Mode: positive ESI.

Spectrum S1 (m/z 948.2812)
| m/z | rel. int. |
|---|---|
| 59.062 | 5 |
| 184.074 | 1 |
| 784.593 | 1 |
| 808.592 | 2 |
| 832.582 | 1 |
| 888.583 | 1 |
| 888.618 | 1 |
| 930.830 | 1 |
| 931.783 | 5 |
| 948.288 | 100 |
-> Unassigned. Eluted at 9.4 min.

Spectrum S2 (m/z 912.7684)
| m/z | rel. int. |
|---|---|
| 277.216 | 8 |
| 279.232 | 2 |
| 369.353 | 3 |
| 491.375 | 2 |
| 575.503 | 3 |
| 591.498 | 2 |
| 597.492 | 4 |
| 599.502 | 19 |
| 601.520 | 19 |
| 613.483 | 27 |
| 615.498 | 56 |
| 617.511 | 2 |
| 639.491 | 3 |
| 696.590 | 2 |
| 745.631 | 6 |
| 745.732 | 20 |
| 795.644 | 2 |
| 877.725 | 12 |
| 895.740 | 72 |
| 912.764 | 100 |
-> The ion is C57H102NO7+. Class: Glycerolipids. Eluted at 9.3 min.
Peak formulas, by exact mass: 277.216 C18H29O2+; 575.503 C37H67O4+; 597.492 C39H65O4+; 599.502 C39H67O4+; 601.520 C39H69O4+; 613.483 C39H65O5+; 615.498 C39H67O5+; 745.631 C47H85O6+; 877.725 C57H97O6+ loss of H2O + NH3; 895.740 C57H99O7+ loss of NH3; 912.764 C57H102NO7+ precursor

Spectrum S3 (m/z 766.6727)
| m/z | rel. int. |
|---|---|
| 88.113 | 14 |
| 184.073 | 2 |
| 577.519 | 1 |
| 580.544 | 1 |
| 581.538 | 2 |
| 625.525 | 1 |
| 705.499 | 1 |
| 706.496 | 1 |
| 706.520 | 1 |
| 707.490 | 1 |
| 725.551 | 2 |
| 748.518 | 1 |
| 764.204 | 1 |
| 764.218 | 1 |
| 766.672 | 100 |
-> No annotation. Eluted at 8.9 min.

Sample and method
Species: Mus musculus
Treatment: maternal control diet plus BPA
Time: 10 months
Material: plasma
Project: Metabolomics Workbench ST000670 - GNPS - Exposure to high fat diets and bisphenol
